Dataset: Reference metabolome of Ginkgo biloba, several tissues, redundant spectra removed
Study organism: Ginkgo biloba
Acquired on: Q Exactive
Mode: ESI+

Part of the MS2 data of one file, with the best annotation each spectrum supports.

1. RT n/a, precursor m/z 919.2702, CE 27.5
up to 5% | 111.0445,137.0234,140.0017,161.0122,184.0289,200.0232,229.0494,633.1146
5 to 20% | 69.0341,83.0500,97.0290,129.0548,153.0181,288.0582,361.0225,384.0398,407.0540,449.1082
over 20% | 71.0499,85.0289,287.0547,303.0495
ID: Likely formula C39H50O25 ([M+H]+, ion C39H51O25+). Class: Flavonoids. Estimated probability 0.98.
Structure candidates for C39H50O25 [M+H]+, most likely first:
  CC1OC(OCC2OC(Oc3c(-c4ccc(O)c(O)c4)oc4cc(OC5OC(C)C(O)C(O)C5O)cc(O)c4c3=O)C(OC3OC(CO)C(O)C(O)C3O)C(O)C2O)C(O)C(O)C1O (0.08)
  CC1OC(OCC2OC(Oc3c(-c4ccc(O)c(O)c4)oc4cc(OC5OC(CO)C(O)C(O)C5OC5OC(C)C(O)C(O)C5O)cc(O)c4c3=O)C(O)C(O)C2O)C(O)C(O)C1O (in silico) (0.07)
  CC1OC(OCC2OC(OC3C(Oc4c(-c5ccc(O)c(O)c5)oc5cc(OC6OC(C)C(O)C(O)C6O)cc(O)c5c4=O)OC(CO)C(O)C3O)C(O)C(O)C2O)C(O)C(O)C1O (0.07)
  Quercetin 3-(glucosyl-(1->4)-rhamnoside) 7-rutinoside, CC1OC(OCC2OC(Oc3cc(O)c4c(=O)c(OC5OC(C)C(OC6OC(CO)C(O)C(O)C6O)C(O)C5O)c(-c5ccc(O)c(O)c5)oc4c3)C(O)C(O)C2O)C(O)C(O)C1O (0.05)
  CC1OC(OCC2OC(Oc3c(-c4ccc(O)c(O)c4)oc4cc(OC5OC(CO)C(O)C(O)C5O)cc(O)c4c3=O)C(OC3OC(C)C(O)C(O)C3O)C(O)C2O)C(O)C(O)C1O (0.04)
  none of these (0.69)
Peak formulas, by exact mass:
  69.0341: C4H5O+
  71.0499: C4H7O+
  83.0500: C5H7O+
  85.0289: C4H5O2+
  97.0290: C5H5O2+
  111.0445: C6H7O2+
  129.0548: C6H9O3+
  137.0234: C7H5O3+
  153.0181: C7H5O4+
  287.0547: C15H11O6+
  303.0495: C15H11O7+
  449.1082: C21H21O11+
  633.1146: C21H29O22+

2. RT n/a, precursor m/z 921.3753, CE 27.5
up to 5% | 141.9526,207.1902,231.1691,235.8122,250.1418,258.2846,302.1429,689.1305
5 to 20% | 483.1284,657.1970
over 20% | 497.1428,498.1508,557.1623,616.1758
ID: Not annotated.

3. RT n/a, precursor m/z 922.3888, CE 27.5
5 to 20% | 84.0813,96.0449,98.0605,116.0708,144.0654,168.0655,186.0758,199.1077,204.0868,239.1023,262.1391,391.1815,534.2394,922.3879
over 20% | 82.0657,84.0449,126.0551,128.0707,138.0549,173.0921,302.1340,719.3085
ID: (NAG)(anNAM)-AemA, CC(=O)NC1C(OC2C3COC(O3)C(NC(C)=O)C2OC(C)C(=O)NC(C)C(=O)NC(CCC(=O)NC(CCCC(N)C(=O)O)C(=O)NC(C)C(=O)O)C(=O)O)OC(CO)C(O)C1O or a close isomer (C37H59N7O20, [M+H]+). Class: Carboxylic acids and derivatives. Estimated probability 0.91.
Structure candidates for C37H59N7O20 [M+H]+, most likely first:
  (NAG)(anNAM)-AemA, CC(=O)NC1C(OC2C3COC(O3)C(NC(C)=O)C2OC(C)C(=O)NC(C)C(=O)NC(CCC(=O)NC(CCCC(N)C(=O)O)C(=O)NC(C)C(=O)O)C(=O)O)OC(CO)C(O)C1O (0.24)
  CC(=O)NC1C(OC2C3COC(O3)C(NC(C)=O)C2OC(C)C(=O)NC(C)C(=O)NC(CCC(=O)O)C(=O)NC(CCCC(N)C(=O)O)C(=O)NC(C)C(=O)O)OC(CO)C(O)C1O (0.04)
  none of these (0.72)
Peak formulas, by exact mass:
  82.0657: C5H8N+
  84.0449: C4H6NO+
  84.0813: C5H10N+
  96.0449: C5H6NO+
  98.0605: C5H8NO+
  116.0708: C5H10NO2+
  126.0551: C6H8NO2+
  128.0707: C6H10NO2+
  138.0549: C7H8NO2+
  144.0654: C6H10NO3+
  168.0655: C8H10NO3+
  173.0921: C7H13N2O3+
  186.0758: C8H12NO4+
  199.1077: C9H15N2O3+
  204.0868: C8H14NO5+
  239.1023: C11H15N2O4+
  922.3879: C37H60N7O20+ (precursor)

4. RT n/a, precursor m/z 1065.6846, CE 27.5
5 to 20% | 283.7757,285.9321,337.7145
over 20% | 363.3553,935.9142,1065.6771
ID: Not annotated.

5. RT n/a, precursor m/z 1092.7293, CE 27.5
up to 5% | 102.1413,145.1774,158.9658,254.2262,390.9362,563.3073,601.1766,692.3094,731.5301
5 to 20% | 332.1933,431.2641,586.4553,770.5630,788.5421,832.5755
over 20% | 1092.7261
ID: Unassigned.
